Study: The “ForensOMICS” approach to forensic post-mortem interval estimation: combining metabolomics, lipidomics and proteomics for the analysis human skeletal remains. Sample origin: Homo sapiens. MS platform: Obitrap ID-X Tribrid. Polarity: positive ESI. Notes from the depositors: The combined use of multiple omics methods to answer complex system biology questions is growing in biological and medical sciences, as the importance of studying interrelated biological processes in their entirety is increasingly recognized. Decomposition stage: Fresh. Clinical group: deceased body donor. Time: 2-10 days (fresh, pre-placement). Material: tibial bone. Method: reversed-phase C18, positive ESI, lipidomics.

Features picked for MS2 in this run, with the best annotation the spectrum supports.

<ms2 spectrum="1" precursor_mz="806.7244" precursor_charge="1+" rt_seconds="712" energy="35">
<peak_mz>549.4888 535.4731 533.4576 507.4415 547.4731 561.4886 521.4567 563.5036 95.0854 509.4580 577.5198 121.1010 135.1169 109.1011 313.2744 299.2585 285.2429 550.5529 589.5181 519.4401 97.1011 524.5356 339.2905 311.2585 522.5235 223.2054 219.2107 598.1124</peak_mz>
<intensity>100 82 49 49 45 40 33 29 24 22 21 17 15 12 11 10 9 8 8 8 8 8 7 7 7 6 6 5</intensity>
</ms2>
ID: Level 3: TG 47:2 | C50H92O6 | [M+NH4]+. Sum composition; the individual chains are not resolved.

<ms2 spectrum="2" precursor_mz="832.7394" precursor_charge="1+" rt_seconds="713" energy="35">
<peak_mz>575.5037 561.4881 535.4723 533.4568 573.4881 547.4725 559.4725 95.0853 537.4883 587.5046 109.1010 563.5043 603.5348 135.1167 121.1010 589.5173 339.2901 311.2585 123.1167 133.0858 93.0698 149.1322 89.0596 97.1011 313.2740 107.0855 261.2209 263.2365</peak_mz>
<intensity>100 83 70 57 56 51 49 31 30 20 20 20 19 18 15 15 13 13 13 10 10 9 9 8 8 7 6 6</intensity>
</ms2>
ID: [M+NH4]+ of TG 49:3, C52H94O6 (rule-based lipid annotation). Sum composition; the individual chains are not resolved.

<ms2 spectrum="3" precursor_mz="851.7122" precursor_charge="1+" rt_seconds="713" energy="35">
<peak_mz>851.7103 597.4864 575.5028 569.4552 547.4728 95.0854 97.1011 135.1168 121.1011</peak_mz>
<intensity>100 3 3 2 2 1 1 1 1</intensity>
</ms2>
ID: Ion C53H96NaO6+, likely [M+Na]+ of C53H96O6; structure open. Likely class: Glycerolipids. (p = 0.93)

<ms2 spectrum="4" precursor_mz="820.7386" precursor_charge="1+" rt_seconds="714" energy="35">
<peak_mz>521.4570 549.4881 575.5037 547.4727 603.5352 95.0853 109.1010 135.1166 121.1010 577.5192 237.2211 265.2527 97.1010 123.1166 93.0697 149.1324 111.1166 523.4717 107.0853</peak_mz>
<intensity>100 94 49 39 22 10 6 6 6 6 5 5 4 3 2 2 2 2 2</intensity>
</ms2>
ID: triacylglycerol; TG 48:2; C51H94O6; [M+NH4]+. Only the total of carbons and double bonds is known.

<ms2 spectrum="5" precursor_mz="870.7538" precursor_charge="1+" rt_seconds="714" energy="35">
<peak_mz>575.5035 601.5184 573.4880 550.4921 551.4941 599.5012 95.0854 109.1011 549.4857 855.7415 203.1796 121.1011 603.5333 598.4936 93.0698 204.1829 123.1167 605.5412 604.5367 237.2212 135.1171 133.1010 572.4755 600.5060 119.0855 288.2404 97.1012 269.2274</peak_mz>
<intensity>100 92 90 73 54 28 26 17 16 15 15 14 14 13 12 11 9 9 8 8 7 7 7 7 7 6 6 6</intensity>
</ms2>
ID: Ion formula probably C55H100NO6+.

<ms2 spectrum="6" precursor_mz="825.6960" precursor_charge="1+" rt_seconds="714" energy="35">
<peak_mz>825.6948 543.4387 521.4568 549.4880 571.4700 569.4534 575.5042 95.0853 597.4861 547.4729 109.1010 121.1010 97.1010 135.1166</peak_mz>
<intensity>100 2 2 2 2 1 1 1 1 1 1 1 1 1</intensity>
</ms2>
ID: Ion C51H94NaO6+, likely [M+Na]+ of C51H94O6; structure open. Likely class: Glycerolipids. (p = 0.98)

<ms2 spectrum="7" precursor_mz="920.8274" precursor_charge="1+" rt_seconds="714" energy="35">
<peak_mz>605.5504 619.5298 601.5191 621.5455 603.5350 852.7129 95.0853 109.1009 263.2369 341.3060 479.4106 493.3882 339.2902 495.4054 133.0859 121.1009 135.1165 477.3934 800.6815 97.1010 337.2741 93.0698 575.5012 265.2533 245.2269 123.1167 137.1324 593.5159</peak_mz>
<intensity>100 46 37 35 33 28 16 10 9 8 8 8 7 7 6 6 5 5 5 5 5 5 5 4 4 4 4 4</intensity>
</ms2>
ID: The ion is C57H110NO7+. Likely class: Glycerolipids. (p = 0.96)

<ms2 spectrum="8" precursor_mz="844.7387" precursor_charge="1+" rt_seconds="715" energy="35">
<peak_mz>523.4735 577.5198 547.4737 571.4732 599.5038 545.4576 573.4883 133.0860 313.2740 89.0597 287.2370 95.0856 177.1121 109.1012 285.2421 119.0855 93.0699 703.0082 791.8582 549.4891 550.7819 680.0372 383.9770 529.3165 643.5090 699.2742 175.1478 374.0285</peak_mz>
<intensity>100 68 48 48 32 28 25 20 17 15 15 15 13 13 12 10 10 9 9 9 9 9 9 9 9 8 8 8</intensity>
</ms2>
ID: Ion C53H98NO6+, likely [M+NH4]+ of C53H94O6; structure open. Likely class: Glycerolipids. (p = 0.95)

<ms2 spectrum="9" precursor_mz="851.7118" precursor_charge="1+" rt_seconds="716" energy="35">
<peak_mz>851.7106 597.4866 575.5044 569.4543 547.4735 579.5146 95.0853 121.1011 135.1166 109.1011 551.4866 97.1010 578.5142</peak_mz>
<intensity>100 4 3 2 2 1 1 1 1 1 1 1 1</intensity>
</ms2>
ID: Ion C53H96NaO6+, likely [M+Na]+ of C53H96O6; structure open. (p = 0.91)

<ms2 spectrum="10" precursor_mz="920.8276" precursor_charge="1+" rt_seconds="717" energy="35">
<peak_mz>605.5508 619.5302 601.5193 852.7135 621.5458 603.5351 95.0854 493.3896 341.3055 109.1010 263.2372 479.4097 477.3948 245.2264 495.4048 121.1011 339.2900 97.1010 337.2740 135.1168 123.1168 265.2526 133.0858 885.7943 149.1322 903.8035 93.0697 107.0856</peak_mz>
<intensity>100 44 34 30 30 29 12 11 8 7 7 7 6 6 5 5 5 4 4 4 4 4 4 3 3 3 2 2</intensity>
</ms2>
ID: The ion is C57H110NO7+. Likely class: Glycerolipids. (p = 0.96)

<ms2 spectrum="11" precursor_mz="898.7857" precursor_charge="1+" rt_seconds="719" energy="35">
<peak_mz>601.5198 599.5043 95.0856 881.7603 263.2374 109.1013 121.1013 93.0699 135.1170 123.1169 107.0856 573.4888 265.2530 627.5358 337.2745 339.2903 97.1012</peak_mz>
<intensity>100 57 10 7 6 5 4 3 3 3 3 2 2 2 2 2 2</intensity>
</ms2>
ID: Level 3: TG 54:5 | C57H100O6 | [M+NH4]+.

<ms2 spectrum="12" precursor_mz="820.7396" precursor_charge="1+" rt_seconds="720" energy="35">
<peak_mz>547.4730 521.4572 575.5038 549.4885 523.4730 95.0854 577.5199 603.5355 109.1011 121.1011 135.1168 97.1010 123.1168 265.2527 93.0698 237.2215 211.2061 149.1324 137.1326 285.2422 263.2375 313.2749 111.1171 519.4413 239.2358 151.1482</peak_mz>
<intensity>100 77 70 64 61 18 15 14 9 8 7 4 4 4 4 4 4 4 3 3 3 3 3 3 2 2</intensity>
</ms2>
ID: triacylglycerol; TG 48:2; C51H94O6; [M+NH4]+.

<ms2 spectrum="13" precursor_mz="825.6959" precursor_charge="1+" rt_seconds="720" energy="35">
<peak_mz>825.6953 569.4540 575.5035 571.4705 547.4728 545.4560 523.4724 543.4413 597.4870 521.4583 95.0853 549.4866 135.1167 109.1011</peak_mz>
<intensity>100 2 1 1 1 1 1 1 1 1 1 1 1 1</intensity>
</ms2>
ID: Ion C51H94NaO6+, likely [M+Na]+ of C51H94O6; structure open. Likely class: Glycerolipids. (p = 0.97)

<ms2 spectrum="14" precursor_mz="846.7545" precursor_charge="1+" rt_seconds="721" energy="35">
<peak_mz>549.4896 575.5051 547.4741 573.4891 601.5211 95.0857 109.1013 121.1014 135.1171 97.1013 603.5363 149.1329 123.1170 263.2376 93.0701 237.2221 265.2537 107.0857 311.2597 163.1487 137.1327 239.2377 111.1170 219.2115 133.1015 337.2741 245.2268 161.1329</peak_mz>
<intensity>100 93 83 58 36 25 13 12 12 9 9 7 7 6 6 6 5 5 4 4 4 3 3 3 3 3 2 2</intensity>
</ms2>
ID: Lipid: TG 50:3 (C53H96O6, [M+NH4]+).

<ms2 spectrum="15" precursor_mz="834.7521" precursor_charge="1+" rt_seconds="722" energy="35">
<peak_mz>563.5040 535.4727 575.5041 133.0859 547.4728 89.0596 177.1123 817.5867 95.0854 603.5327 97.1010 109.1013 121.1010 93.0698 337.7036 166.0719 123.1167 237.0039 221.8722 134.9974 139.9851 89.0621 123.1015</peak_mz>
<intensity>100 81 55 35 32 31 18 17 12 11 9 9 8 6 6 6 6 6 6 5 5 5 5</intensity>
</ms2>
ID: Level 3: TG 49:2 | C52H96O6 | [M+NH4]+.

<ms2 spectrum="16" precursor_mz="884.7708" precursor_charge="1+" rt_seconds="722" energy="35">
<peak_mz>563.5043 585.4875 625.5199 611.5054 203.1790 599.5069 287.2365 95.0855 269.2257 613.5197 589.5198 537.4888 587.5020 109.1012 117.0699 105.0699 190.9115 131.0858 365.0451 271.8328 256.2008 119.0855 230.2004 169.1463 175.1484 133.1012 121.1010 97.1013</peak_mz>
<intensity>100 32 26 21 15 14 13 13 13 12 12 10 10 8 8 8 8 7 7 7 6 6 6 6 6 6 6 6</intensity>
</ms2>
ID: Lipid: TG 53:5 (C56H98O6, [M+NH4]+).

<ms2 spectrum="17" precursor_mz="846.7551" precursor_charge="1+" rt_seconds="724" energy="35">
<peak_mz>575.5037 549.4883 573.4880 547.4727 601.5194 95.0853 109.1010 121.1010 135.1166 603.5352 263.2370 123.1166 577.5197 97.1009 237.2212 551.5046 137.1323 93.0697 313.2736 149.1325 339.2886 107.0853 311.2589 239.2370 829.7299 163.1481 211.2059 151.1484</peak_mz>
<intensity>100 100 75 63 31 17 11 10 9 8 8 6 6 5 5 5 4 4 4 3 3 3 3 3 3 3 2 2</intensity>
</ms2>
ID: Level 3: TG 50:3 | C53H96O6 | [M+NH4]+.

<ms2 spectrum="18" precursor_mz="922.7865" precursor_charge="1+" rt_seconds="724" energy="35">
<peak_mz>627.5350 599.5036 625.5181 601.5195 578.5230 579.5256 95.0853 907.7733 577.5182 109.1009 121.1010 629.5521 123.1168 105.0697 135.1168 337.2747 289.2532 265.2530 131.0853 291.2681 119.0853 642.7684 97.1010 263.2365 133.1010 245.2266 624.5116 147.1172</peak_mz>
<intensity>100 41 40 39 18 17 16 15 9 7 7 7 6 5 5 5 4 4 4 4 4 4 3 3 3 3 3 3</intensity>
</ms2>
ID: Ion C59H104NO6+, likely [M+NH4]+ of C59H100O6; structure open. Likely class: Glycerolipids. (p = 0.98)

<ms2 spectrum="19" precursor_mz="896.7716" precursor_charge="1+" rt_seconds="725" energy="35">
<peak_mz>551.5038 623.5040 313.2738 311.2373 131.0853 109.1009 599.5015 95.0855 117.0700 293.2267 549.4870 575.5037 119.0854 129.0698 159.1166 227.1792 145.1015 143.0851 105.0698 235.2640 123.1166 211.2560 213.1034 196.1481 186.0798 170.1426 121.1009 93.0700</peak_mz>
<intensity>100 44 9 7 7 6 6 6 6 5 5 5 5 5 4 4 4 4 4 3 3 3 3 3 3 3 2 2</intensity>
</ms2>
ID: Lipid: TG 54:6 (C57H98O6, [M+NH4]+). Only the total of carbons and double bonds is known.

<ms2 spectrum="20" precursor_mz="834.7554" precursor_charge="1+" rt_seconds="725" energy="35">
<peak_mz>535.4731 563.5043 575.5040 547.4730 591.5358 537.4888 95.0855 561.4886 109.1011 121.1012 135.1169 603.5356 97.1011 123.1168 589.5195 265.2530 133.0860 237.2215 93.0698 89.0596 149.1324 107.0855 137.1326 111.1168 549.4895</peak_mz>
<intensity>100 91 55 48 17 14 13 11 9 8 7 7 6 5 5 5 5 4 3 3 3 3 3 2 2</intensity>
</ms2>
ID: [M+NH4]+ of TG 49:2, C52H96O6 (rule-based lipid annotation). Sum composition; the individual chains are not resolved.

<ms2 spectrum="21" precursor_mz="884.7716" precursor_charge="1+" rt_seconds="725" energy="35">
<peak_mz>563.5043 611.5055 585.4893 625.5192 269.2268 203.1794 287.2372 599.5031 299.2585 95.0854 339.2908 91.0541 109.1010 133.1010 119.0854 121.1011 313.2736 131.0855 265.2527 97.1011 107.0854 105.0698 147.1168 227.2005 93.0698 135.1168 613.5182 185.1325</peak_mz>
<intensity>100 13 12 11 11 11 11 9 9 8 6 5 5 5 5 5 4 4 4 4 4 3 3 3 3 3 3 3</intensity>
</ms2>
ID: triacylglycerol; TG 53:5; C56H98O6; [M+NH4]+.

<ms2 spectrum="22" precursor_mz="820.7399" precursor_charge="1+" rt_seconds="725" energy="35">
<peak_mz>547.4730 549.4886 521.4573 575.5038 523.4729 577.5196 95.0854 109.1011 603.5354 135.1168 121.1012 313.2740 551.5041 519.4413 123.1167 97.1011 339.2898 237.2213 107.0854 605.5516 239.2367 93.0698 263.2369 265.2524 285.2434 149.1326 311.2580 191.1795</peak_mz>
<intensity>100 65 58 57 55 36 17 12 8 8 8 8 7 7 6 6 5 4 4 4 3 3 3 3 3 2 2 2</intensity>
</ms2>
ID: Lipid: TG 48:2 (C51H94O6, [M+NH4]+). Sum composition; the individual chains are not resolved.
